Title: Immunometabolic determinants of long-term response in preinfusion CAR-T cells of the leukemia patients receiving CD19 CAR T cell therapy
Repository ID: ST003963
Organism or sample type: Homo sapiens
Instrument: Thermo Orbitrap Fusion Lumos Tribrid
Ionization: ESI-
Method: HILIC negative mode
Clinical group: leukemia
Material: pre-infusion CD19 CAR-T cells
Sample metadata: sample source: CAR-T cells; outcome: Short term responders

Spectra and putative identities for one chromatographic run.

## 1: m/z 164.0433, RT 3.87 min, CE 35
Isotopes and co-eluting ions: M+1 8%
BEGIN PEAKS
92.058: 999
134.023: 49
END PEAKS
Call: Not annotated.

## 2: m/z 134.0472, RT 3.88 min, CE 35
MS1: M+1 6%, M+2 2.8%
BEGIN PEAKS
134.047: 999 = C5H4N5- precursor
107.036: 373 = C4H3N4-
92.025: 101 = C4H2N3-
65.014: 31 = C3HN2-
END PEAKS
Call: C5H5N5, seen as [M-H]-; assigned to Adenine, Nc1nc[nH]c2ncnc1-2. (p = 0.95).
Candidates for C5H5N5 [M-H]-, with the chance of each: Adenine, Nc1nc[nH]c2ncnc1-2: 95%; none of these: 5%

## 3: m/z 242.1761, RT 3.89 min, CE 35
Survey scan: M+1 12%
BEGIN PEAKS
242.176: 999 = C13H24NO3- precursor
225.149: 373 = C13H21O3-
59.013: 368 = C2H3O2-
181.159: 320 = C12H21O-
224.165: 69 = C13H22NO2-
112.985: 65
198.113: 62 = C10H16NO3-
68.995: 51
61.988: 30
215.844: 26
END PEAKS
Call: C13H24NO3-; most likely C13H25NO3 as [M-H]-. No structure assigned. Class: Fatty Acyls. (p = 0.74).
Candidates for C13H25NO3 [M-H]-, with the chance of each: 13-amino-13-oxotridecanoic acid, NC(=O)CCCCCCCCCCCC(=O)O (in silico): 7%; 2-amino-4-oxotridecanoic acid, CCCCCCCCCC(=O)CC(N)C(=O)O: 4%; none of these: 89%

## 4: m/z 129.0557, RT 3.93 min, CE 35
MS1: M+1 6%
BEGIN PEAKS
85.029: 999 = C4H5O2-
129.055: 670 = C6H9O3- precursor
57.034: 530 = C3H5O-
87.008: 530 = C3H3O3-
60.009: 479
59.014: 471 = C2H3O2-
111.045: 287 = C6H7O2-
85.066: 271 = C5H9O-
83.050: 269 = C5H7O-
86.024: 113
END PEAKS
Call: Ion formula C6H9O3-; adduct and structure open. (p = 1.00)

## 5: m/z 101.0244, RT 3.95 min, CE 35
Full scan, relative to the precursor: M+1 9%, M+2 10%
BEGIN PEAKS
57.034: 999 = C3H5O-
59.014: 927 = C2H3O2-
60.017: 675
101.024: 439 = C4H5O3- precursor
74.003: 115
51.041: 96
50.992: 86
END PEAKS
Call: Ion formula C4H5O3-; adduct and structure open. (p = 1.00)

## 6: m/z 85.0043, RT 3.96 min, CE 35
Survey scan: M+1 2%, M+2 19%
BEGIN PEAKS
85.004: 999 = C2HN2O2- precursor
57.993: 88 = CNO2-
50.071: 11
68.001: 11 = C2N2O-•
73.072: 10
END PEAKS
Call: C2HN2O2-; most likely C2H2N2O2 as [M-H]-. No structure assigned. (p = 0.93).
Candidates for C2H2N2O2 [M-H]-, with the chance of each: 1-cyano-N-hydroxyformamide, N#CC(=O)NO: 27%; none of these: 73%

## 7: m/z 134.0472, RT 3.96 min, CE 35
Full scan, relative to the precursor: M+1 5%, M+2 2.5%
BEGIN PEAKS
134.047: 999 = C5H4N5- precursor
107.036: 343 = C4H3N4-
92.025: 98 = C4H2N3-
65.014: 32 = C3HN2-
68.025: 15
END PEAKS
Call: C5H5N5, seen as [M-H]-; assigned to Adenine, Nc1nc[nH]c2ncnc1-2. (p = 0.95).
Candidates for C5H5N5 [M-H]-, with the chance of each: Adenine, Nc1nc[nH]c2ncnc1-2: 95%; none of these: 5%

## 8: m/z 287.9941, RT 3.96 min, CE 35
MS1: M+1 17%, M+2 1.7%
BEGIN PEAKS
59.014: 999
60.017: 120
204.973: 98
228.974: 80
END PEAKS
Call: Unknown.

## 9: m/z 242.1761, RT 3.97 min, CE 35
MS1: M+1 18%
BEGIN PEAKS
242.176: 999 = C13H24NO3- precursor
59.013: 465 = C2H3O2-
225.149: 465 = C13H21O3-
181.159: 297 = C12H21O-
112.985: 67
224.166: 63 = C13H22NO2-
198.113: 61 = C10H16NO3-
61.988: 47
68.996: 45
182.987: 32
END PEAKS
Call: Ion formula C13H24NO3-; adduct and structure open. Class: Fatty Acyls. (p = 0.97)

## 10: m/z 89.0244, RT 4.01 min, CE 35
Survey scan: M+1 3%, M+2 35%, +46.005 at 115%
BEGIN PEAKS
89.024: 999 = C3H5O3- precursor
59.013: 215 = C2H3O2-
57.998: 54
59.015: 54
83.892: 49
END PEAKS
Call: C3H5O3-; most likely C3H6O3 as [M-H]-. No structure assigned. (p = 0.96).
Candidates for C3H6O3 [M-H]-, with the chance of each: 3-hydroxypropionic acid, O=C(O)CCO: 36%; Methoxyacetic acid, COCC(=O)O: 10%; 3-(hydroxymethyl)oxiran-2-ol, OCC1OC1O: 9%; none of these: 45%

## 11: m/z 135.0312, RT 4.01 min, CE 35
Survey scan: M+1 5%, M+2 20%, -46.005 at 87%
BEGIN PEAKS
92.025: 999 = C4H2N3-
135.031: 827 = C5H3N4O- precursor
65.014: 193 = C3HN2-
66.009: 71
END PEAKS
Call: Ion formula C5H3N4O-; adduct and structure open. Class: Imidazopyrimidines. (p = 1.00)

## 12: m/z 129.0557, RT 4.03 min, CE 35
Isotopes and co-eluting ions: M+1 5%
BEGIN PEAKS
85.029: 999 = C4H5O2-
129.055: 539 = C6H9O3- precursor
57.034: 517 = C3H5O-
87.009: 418 = C3H3O3-
59.014: 384 = C2H3O2-
60.009: 313
111.045: 285 = C6H7O2-
85.066: 257 = C5H9O-
83.050: 252 = C5H7O-
81.034: 109 = C5H5O-
END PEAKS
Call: Ion formula C6H9O3-; adduct and structure open. (p = 1.00)

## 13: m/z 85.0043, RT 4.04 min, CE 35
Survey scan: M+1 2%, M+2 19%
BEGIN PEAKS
85.004: 999 = C2HN2O2- precursor
57.993: 71 = CNO2-
68.001: 27 = C2N2O-•
69.969: 9
END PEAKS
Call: C2HN2O2-; most likely C2H2N2O2 as [M-H]-. No structure assigned. (p = 0.92).
Candidates for C2H2N2O2 [M-H]-, with the chance of each: 1-cyano-N-hydroxyformamide, N#CC(=O)NO: 20%; Furoxan, [O-][n+]1ccno1: 4%; none of these: 76%

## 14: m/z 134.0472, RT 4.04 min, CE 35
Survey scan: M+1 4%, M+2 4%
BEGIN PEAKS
134.047: 999 = C5H4N5- precursor
107.036: 357 = C4H3N4-
92.025: 94 = C4H2N3-
65.014: 27 = C3HN2-
END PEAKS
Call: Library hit: Adenine; C5H5N5; [M-H]-; Nc1ncnc2[nH]cnc12. Class: Imidazopyrimidines.

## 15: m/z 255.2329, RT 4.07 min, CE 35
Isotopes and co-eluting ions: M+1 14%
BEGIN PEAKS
255.233: 999 = C16H31O2- precursor
59.014: 25 = C2H3O2-
85.029: 16 = C4H5O2-
154.947: 15
106.144: 12
113.076: 11
57.034: 9 = C3H5O-
END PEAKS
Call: Ion formula C16H31O2-; adduct and structure open. (p = 0.95)

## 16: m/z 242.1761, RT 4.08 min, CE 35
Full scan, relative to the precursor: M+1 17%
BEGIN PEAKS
242.176: 999 = C13H24NO3- precursor
59.014: 523 = C2H3O2-
225.149: 498 = C13H21O3-
181.159: 305 = C12H21O-
198.113: 111 = C10H16NO3-
110.024: 105 = C5H4NO2-
112.985: 76
126.056: 74 = C6H8NO2-
224.165: 71 = C13H22NO2-
82.029: 55 = C4H4NO-
END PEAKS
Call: C13H24NO3-; most likely C13H25NO3 as [M-H]-. No structure assigned. Class: Fatty Acyls. (p = 0.74).
Candidates for C13H25NO3 [M-H]-, with the chance of each: 13-amino-13-oxotridecanoic acid, NC(=O)CCCCCCCCCCCC(=O)O (in silico): 7%; 2-amino-4-oxotridecanoic acid, CCCCCCCCCC(=O)CC(N)C(=O)O: 4%; none of these: 89%

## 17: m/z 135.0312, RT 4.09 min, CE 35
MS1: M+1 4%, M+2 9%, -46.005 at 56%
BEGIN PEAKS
92.025: 999 = C4H2N3-
135.031: 783 = C5H3N4O- precursor
65.014: 184 = C3HN2-
66.009: 69
END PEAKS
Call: Ion formula C5H3N4O-; adduct and structure open. Class: Imidazopyrimidines. (p = 1.00)

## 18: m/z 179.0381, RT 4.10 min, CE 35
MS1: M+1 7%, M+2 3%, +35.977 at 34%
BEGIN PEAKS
59.014: 999 = C2H3O2-
END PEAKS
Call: Tentative composition C6H11O4S-. (p = 0.68)

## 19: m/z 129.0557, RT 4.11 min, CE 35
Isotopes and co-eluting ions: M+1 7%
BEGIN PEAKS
85.029: 999 = C4H5O2-
57.034: 873 = C3H5O-
87.008: 658 = C3H3O3-
59.013: 656 = C2H3O2-
60.009: 631
129.055: 626 = C6H9O3- precursor
111.045: 335 = C6H7O2-
83.050: 322 = C5H7O-
85.066: 288 = C5H9O-
86.024: 227
END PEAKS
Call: Ion formula C6H9O3-; adduct and structure open. (p = 1.00)

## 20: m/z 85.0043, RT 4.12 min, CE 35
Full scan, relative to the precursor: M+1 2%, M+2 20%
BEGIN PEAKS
85.004: 999 = C2HN2O2- precursor
57.993: 65 = CNO2-
68.001: 21 = C2N2O-•
81.997: 12
END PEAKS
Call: C2HN2O2-; most likely C2H2N2O2 as [M-H]-. No structure assigned. (p = 0.92).
Candidates for C2H2N2O2 [M-H]-, with the chance of each: 1-cyano-N-hydroxyformamide, N#CC(=O)NO: 17%; Furoxan, [O-][n+]1ccno1: 3%; none of these: 80%

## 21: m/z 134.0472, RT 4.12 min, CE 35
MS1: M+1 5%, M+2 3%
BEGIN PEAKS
134.047: 999 = C5H4N5- precursor
107.036: 344 = C4H3N4-
92.025: 100 = C4H2N3-
65.014: 33 = C3HN2-
68.025: 14
END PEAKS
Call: C5H5N5, seen as [M-H]-; assigned to Adenine, Nc1nc[nH]c2ncnc1-2. (p = 0.95).
Candidates for C5H5N5 [M-H]-, with the chance of each: Adenine, Nc1nc[nH]c2ncnc1-2: 95%; none of these: 5%

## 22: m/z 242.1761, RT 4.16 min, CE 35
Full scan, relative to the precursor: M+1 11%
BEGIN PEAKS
242.176: 999 = C13H24NO3- precursor
59.013: 542 = C2H3O2-
225.149: 473 = C13H21O3-
181.159: 326 = C12H21O-
112.985: 75
110.024: 70 = C5H4NO2-
198.113: 68 = C10H16NO3-
224.165: 53 = C13H22NO2-
126.056: 45 = C6H8NO2-
61.988: 35
END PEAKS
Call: C13H24NO3-; most likely C13H25NO3 as [M-H]-. No structure assigned. Class: Fatty Acyls. (p = 0.74).
Candidates for C13H25NO3 [M-H]-, with the chance of each: 13-amino-13-oxotridecanoic acid, NC(=O)CCCCCCCCCCCC(=O)O (in silico): 7%; 2-amino-4-oxotridecanoic acid, CCCCCCCCCC(=O)CC(N)C(=O)O: 4%; none of these: 89%

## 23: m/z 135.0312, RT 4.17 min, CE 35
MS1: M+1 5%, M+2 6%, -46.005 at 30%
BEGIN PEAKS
92.025: 999 = C4H2N3-
135.031: 782 = C5H3N4O- precursor
65.014: 184 = C3HN2-
66.009: 69
END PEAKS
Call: Ion formula C5H3N4O-; adduct and structure open. Class: Imidazopyrimidines. (p = 1.00)

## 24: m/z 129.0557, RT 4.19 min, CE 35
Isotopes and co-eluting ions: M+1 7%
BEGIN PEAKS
85.029: 999 = C4H5O2-
87.008: 668 = C3H3O3-
57.034: 635 = C3H5O-
129.055: 621 = C6H9O3- precursor
59.014: 585 = C2H3O2-
60.009: 432
111.045: 295 = C6H7O2-
83.050: 280 = C5H7O-
85.066: 170 = C5H9O-
81.034: 148 = C5H5O-
END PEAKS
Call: Ion formula C6H9O3-; adduct and structure open. (p = 1.00)

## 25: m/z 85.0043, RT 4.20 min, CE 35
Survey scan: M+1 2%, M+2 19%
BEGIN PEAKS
85.004: 999 = C2HN2O2- precursor
57.993: 73 = CNO2-
68.001: 22 = C2N2O-•
57.021: 11
END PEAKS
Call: C2HN2O2-; most likely C2H2N2O2 as [M-H]-. No structure assigned. (p = 0.90).
Candidates for C2H2N2O2 [M-H]-, with the chance of each: 1-cyano-N-hydroxyformamide, N#CC(=O)NO: 26%; Furoxan, [O-][n+]1ccno1: 3%; none of these: 71%

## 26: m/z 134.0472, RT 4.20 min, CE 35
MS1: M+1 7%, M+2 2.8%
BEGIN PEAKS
134.047: 999 = C5H4N5- precursor
107.036: 368 = C4H3N4-
92.025: 104 = C4H2N3-
65.014: 29 = C3HN2-
END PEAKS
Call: Putatively Adenine (C5H5N5, [M-H]-): Nc1ncnc2[nH]cnc12. Compound class: Organoheterocyclic compounds / Imidazopyrimidines.

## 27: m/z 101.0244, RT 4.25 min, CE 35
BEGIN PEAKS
59.013: 999 = C2H3O2-
57.034: 941 = C3H5O-
60.017: 780
101.024: 350 = C4H5O3- precursor
66.043: 76
73.901: 73
70.015: 72
END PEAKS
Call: Ion formula C4H5O3-; adduct and structure open. (p = 1.00)

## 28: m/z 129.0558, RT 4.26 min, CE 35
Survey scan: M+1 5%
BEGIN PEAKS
85.029: 999 = C4H5O2-
57.034: 860 = C3H5O-
129.055: 793 = C6H9O3- precursor
59.014: 713 = C2H3O2-
87.008: 701 = C3H3O3-
60.009: 563
83.050: 423 = C5H7O-
111.045: 416 = C6H7O2-
85.065: 358 = C5H9O-
101.024: 184 = C4H5O3-
END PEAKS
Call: Ion formula C6H9O3-; adduct and structure open. (p = 1.00)

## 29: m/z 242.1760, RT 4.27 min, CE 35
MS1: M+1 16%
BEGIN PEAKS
242.176: 999 = C13H24NO3- precursor
59.013: 513 = C2H3O2-
225.149: 409 = C13H21O3-
181.159: 303 = C12H21O-
198.113: 67 = C10H16NO3-
224.165: 64 = C13H22NO2-
112.985: 63
182.987: 39
68.995: 37
126.056: 34 = C6H8NO2-
END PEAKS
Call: C13H24NO3-; most likely C13H25NO3 as [M-H]-. No structure assigned. Class: Fatty Acyls. (p = 0.74).
Candidates for C13H25NO3 [M-H]-, with the chance of each: 13-amino-13-oxotridecanoic acid, NC(=O)CCCCCCCCCCCC(=O)O (in silico): 7%; 2-amino-4-oxotridecanoic acid, CCCCCCCCCC(=O)CC(N)C(=O)O: 4%; none of these: 89%

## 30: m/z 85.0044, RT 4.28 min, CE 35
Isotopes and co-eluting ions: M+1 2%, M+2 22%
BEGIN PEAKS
85.004: 999 = C2HN2O2- precursor
57.993: 68 = CNO2-
68.001: 16 = C2N2O-•
58.926: 12
END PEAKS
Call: C2HN2O2-; most likely C2H2N2O2 as [M-H]-. No structure assigned. (p = 0.91).
Candidates for C2H2N2O2 [M-H]-, with the chance of each: 1-cyano-N-hydroxyformamide, N#CC(=O)NO: 26%; none of these: 74%
